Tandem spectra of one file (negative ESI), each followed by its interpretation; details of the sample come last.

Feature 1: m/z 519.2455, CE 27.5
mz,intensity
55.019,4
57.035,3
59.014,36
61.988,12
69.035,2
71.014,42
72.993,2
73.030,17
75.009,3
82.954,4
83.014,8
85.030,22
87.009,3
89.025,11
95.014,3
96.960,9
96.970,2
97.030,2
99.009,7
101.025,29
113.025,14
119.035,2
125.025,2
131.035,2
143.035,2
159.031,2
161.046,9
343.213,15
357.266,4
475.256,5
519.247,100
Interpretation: Ion formula C24H39O12-; adduct and structure open.
Peak assignments: 55.019 = C3H3O-; 57.035 = C3H5O-; 59.014 = C2H3O2-; 69.035 = C4H5O-; 71.014 = C3H3O2-; 72.993 = C2HO3-; 73.030 = C3H5O2-; 75.009 = C2H3O3-; 83.014 = C4H3O2-; 85.030 = C4H5O2-; 87.009 = C3H3O3-; 89.025 = C3H5O3-; 95.014 = C5H3O2-; 97.030 = C5H5O2-; 99.009 = C4H3O3-; 101.025 = C4H5O3-; 113.025 = C5H5O3-; 119.035 = C4H7O4-; 125.025 = C6H5O3-; 131.035 = C5H7O4-; 143.035 = C6H7O4-; 159.031 = C6H7O5-; 161.046 = C6H9O5-; 343.213 = C18H31O6-; 357.266 = C20H37O5-; 475.256 = C23H39O10-; 519.247 = C24H39O12- (precursor)

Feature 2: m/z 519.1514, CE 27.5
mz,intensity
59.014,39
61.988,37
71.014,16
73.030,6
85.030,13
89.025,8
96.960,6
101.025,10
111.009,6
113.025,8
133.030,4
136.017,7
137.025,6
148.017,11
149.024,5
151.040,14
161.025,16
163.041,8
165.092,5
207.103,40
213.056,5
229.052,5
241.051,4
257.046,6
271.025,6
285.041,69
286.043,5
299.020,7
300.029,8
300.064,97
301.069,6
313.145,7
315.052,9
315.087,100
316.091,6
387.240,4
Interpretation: Ion formula C25H27O12-; adduct and structure open.
Peak assignments: 59.014 = C2H3O2-; 71.014 = C3H3O2-; 73.030 = C3H5O2-; 85.030 = C4H5O2-; 89.025 = C3H5O3-; 101.025 = C4H5O3-; 111.009 = C5H3O3-; 113.025 = C5H5O3-; 133.030 = C8H5O2-; 137.025 = C7H5O3-; 149.024 = C8H5O3-; 151.040 = C8H7O3-; 161.025 = C9H5O3-; 163.041 = C9H7O3-; 165.092 = C10H13O2-; 207.103 = C12H15O3-; 213.056 = C13H9O3-; 229.052 = C13H9O4-; 241.051 = C14H9O4-; 257.046 = C14H9O5-; 285.041 = C15H9O6-; 300.064 = C16H12O6-•; 313.145 = C19H21O4-; 315.052 = C16H11O7-; 315.087 = C17H15O6-

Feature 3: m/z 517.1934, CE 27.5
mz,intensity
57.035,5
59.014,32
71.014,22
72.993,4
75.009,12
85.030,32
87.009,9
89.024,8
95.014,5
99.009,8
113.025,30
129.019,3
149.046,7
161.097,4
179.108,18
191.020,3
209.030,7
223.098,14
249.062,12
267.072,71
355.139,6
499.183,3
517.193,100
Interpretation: Ion formula C23H33O13-; adduct and structure open.
Peak assignments: 57.035 = C3H5O-; 59.014 = C2H3O2-; 71.014 = C3H3O2-; 72.993 = C2HO3-; 75.009 = C2H3O3-; 85.030 = C4H5O2-; 87.009 = C3H3O3-; 89.024 = C3H5O3-; 95.014 = C5H3O2-; 99.009 = C4H3O3-; 113.025 = C5H5O3-; 129.019 = C5H5O4-; 149.046 = C5H9O5-; 161.097 = C11H13O-; 179.108 = C11H15O2-; 191.020 = C6H7O7-; 209.030 = C6H9O8-; 223.098 = C12H15O4-; 249.062 = C9H13O8-; 267.072 = C9H15O9-; 499.183 = C23H31O12-; 517.193 = C23H33O13- (precursor)

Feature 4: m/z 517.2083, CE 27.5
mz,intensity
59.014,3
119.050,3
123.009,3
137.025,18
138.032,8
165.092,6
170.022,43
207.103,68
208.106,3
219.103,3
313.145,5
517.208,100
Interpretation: C27H33O10-; most likely C27H34O10 as [M-H]-. No structure assigned.
Peak assignments: 59.014 = C2H3O2-; 119.050 = C8H7O-; 137.025 = C7H5O3-; 138.032 = C7H6O3-•; 165.092 = C10H13O2-; 170.022 = C7H6O5-•; 207.103 = C12H15O3-; 219.103 = C13H15O3-; 313.145 = C19H21O4-; 517.208 = C27H33O10- (precursor)

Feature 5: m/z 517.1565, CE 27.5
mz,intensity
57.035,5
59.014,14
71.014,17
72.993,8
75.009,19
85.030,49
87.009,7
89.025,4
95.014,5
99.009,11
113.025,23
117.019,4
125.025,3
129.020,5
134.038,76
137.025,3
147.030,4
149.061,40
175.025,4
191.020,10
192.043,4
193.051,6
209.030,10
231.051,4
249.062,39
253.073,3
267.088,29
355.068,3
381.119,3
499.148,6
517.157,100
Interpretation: Ion formula C22H29O14-; adduct and structure open.
Peak assignments: 57.035 = C3H5O-; 59.014 = C2H3O2-; 71.014 = C3H3O2-; 72.993 = C2HO3-; 75.009 = C2H3O3-; 85.030 = C4H5O2-; 87.009 = C3H3O3-; 89.025 = C3H5O3-; 95.014 = C5H3O2-; 99.009 = C4H3O3-; 113.025 = C5H5O3-; 117.019 = C4H5O4-; 125.025 = C6H5O3-; 129.020 = C5H5O4-; 134.038 = C8H6O2-•; 137.025 = C7H5O3-; 147.030 = C5H7O5-; 149.061 = C9H9O2-; 175.025 = C6H7O6-; 191.020 = C6H7O7-; 193.051 = C10H9O4-; 209.030 = C6H9O8-; 231.051 = C9H11O7-; 249.062 = C9H13O8-; 253.073 = C12H13O6-; 267.088 = C13H15O6-; 355.068 = C15H15O10-; 381.119 = C18H21O9-; 499.148 = C22H27O13-; 517.157 = C22H29O14- (precursor)

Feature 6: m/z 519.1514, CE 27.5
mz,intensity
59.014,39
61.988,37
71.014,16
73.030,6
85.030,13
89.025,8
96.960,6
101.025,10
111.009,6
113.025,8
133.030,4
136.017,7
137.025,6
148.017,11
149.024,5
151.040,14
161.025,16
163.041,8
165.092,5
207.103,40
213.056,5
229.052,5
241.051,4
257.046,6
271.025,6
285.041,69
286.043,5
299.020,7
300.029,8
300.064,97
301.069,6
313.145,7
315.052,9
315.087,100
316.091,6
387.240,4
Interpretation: Ion formula C25H27O12-; adduct and structure open.
Peak assignments: 59.014 = C2H3O2-; 71.014 = C3H3O2-; 73.030 = C3H5O2-; 85.030 = C4H5O2-; 89.025 = C3H5O3-; 101.025 = C4H5O3-; 111.009 = C5H3O3-; 113.025 = C5H5O3-; 133.030 = C8H5O2-; 137.025 = C7H5O3-; 149.024 = C8H5O3-; 151.040 = C8H7O3-; 161.025 = C9H5O3-; 163.041 = C9H7O3-; 165.092 = C10H13O2-; 207.103 = C12H15O3-; 213.056 = C13H9O3-; 229.052 = C13H9O4-; 241.051 = C14H9O4-; 257.046 = C14H9O5-; 285.041 = C15H9O6-; 300.064 = C16H12O6-•; 313.145 = C19H21O4-; 315.052 = C16H11O7-; 315.087 = C17H15O6-

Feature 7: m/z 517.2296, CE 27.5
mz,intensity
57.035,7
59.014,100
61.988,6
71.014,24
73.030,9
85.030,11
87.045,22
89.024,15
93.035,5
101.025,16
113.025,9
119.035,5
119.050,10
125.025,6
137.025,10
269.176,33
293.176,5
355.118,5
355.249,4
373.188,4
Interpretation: Ion formula C24H37O12-; adduct and structure open.
Peak assignments: 57.035 = C3H5O-; 59.014 = C2H3O2-; 71.014 = C3H3O2-; 73.030 = C3H5O2-; 85.030 = C4H5O2-; 87.045 = C4H7O2-; 89.024 = C3H5O3-; 93.035 = C6H5O-; 101.025 = C4H5O3-; 113.025 = C5H5O3-; 119.035 = C4H7O4-; 119.050 = C8H7O-; 125.025 = C6H5O3-; 137.025 = C7H5O3-; 269.176 = C15H25O4-; 293.176 = C17H25O4-; 355.249 = C20H35O5-; 373.188 = C18H29O8-

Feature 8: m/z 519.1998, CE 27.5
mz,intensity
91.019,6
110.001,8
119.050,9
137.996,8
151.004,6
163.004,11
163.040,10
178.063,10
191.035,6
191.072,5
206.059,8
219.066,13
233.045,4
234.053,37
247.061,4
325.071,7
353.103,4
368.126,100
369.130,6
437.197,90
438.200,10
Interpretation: Unassigned.

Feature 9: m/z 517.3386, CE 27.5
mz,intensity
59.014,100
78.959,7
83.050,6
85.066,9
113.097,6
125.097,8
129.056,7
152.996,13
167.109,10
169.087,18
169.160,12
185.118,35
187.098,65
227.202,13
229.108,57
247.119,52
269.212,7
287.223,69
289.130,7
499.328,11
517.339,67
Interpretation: Best ion formula, uncertain: C27H49O9-.
Peak assignments: 59.014 = C2H3O2-; 83.050 = C5H7O-; 85.066 = C5H9O-; 113.097 = C7H13O-; 125.097 = C8H13O-; 129.056 = C6H9O3-; 167.109 = C10H15O2-; 169.087 = C9H13O3-; 169.160 = C11H21O-; 185.118 = C10H17O3-; 187.098 = C9H15O4-; 227.202 = C14H27O2-; 229.108 = C11H17O5-; 247.119 = C11H19O6-; 269.212 = C16H29O3-; 287.223 = C16H31O4-; 289.130 = C13H21O7-; 499.328 = C27H47O8-; 517.339 = C27H49O9- (precursor)

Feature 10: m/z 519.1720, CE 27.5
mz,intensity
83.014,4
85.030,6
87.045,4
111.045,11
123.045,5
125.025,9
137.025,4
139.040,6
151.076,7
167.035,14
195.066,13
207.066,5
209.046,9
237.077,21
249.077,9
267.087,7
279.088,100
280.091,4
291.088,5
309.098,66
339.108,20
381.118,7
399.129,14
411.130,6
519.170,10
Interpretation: Ion formula C22H31O14-; adduct and structure open. Likely class: Organooxygen compounds.
Peak assignments: 83.014 = C4H3O2-; 85.030 = C4H5O2-; 87.045 = C4H7O2-; 111.045 = C6H7O2-; 123.045 = C7H7O2-; 125.025 = C6H5O3-; 137.025 = C7H5O3-; 139.040 = C7H7O3-; 151.076 = C9H11O2-; 167.035 = C8H7O4-; 195.066 = C10H11O4-; 207.066 = C11H11O4-; 209.046 = C10H9O5-; 237.077 = C12H13O5-; 249.077 = C13H13O5-; 267.087 = C13H15O6-; 279.088 = C14H15O6-; 291.088 = C15H15O6-; 309.098 = C15H17O7-; 339.108 = C16H19O8-; 399.129 = C18H23O10-; 411.130 = C19H23O10-; 519.170 = C22H31O14- (precursor)

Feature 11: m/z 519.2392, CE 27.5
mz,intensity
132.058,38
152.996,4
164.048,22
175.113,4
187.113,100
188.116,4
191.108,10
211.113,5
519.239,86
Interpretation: Level 4: C31H36O7 | [M-H]-.
Peak assignments: 132.058 = C9H8O-•; 164.048 = C9H8O3-•; 175.113 = C12H15O-; 187.113 = C13H15O-; 191.108 = C12H15O2-; 211.113 = C15H15O-; 519.239 = C31H35O7- (precursor)

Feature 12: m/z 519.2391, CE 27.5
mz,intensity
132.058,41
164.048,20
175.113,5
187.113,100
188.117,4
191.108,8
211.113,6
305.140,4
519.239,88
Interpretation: Unknown.

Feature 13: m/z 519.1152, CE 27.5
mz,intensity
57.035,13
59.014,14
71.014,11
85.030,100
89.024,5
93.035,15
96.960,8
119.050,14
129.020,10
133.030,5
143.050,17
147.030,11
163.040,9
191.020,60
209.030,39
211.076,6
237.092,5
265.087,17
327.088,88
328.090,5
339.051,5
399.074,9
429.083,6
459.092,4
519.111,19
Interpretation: Ion formula C24H23O13-; adduct and structure open. Likely class: Organooxygen compounds.
Peak assignments: 57.035 = C3H5O-; 59.014 = C2H3O2-; 71.014 = C3H3O2-; 85.030 = C4H5O2-; 89.024 = C3H5O3-; 93.035 = C6H5O-; 119.050 = C8H7O-; 129.020 = C5H5O4-; 133.030 = C8H5O2-; 143.050 = C10H7O-; 147.030 = C5H7O5-; 163.040 = C9H7O3-; 191.020 = C6H7O7-; 209.030 = C6H9O8-; 211.076 = C14H11O2-; 237.092 = C16H13O2-; 265.087 = C17H13O3-; 327.088 = C18H15O6-; 339.051 = C18H11O7-; 399.074 = C20H15O9-; 429.083 = C21H17O10-; 519.111 = C24H23O13- (precursor)

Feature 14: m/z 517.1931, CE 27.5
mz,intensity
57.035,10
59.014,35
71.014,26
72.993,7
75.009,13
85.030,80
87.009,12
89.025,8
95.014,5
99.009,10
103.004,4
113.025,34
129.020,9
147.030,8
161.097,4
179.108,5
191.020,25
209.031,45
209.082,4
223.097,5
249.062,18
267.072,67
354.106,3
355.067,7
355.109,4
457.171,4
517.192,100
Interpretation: Ion formula C23H33O13-; adduct and structure open.
Peak assignments: 57.035 = C3H5O-; 59.014 = C2H3O2-; 71.014 = C3H3O2-; 72.993 = C2HO3-; 75.009 = C2H3O3-; 85.030 = C4H5O2-; 87.009 = C3H3O3-; 89.025 = C3H5O3-; 95.014 = C5H3O2-; 99.009 = C4H3O3-; 103.004 = C3H3O4-; 113.025 = C5H5O3-; 129.020 = C5H5O4-; 147.030 = C5H7O5-; 161.097 = C11H13O-; 179.108 = C11H15O2-; 191.020 = C6H7O7-; 209.031 = C6H9O8-; 209.082 = C11H13O4-; 223.097 = C12H15O4-; 249.062 = C9H13O8-; 267.072 = C9H15O9-; 355.067 = C15H15O10-; 517.192 = C23H33O13- (precursor)

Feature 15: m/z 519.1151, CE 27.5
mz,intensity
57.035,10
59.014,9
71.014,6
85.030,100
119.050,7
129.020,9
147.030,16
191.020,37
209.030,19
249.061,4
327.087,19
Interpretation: C24H23O13-; most likely C24H24O13 as [M-H]-. No structure assigned. Likely class: Organooxygen compounds.
Possible structures for C24H24O13 [M-H]- (probability): O=C(O)C(O)C(O)C(O)C(OC(=O)C1C(c2ccc(O)cc2)C(C(=O)O)C1c1ccc(O)cc1)C(=O)O (in silico), p=12%; something else, p=88%
Peak assignments: 57.035 = C3H5O-; 59.014 = C2H3O2-; 71.014 = C3H3O2-; 85.030 = C4H5O2-; 119.050 = C8H7O-; 129.020 = C5H5O4-; 147.030 = C5H7O5-; 191.020 = C6H7O7-; 209.030 = C6H9O8-; 327.087 = C18H15O6-

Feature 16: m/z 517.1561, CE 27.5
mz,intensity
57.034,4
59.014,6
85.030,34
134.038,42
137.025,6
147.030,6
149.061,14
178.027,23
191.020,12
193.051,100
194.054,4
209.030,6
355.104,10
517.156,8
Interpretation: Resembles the [M-H]- spectrum of a known compound (COc1cc(C=CC(=O)O)ccc1OC1OC(CO)C(O)C(O)C1OC1OCC(O)(CO)C1O, m/z 487.1457); the precursor differs by +CH2O. Likely C22H30O14, observed as [M-H]-. The scaffold is a hypothesis.
Peak assignments: 59.014 = C2H3O2-; 134.038 = C8H6O2-•; 137.025 = C7H5O3-; 149.061 = C9H9O2-; 178.027 = C9H6O4-•; 193.051 = C10H9O4-; 355.104 = C16H19O9-; 517.156 = C22H29O14- (precursor)

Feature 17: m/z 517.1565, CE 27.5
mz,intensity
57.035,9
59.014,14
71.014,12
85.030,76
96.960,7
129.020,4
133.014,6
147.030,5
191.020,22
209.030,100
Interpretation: Best ion formula, uncertain: C22H29O14-.
Peak assignments: 57.035 = C3H5O-; 59.014 = C2H3O2-; 71.014 = C3H3O2-; 85.030 = C4H5O2-; 129.020 = C5H5O4-; 133.014 = C4H5O5-; 147.030 = C5H7O5-; 191.020 = C6H7O7-; 209.030 = C6H9O8-

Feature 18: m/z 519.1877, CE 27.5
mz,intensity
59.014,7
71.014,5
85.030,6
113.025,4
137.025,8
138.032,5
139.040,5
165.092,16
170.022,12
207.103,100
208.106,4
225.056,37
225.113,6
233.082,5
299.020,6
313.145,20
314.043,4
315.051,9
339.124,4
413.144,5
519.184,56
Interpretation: No annotation.

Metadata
Study organism: Rhynchosia volubilis
MS platform: Q Exactive
Data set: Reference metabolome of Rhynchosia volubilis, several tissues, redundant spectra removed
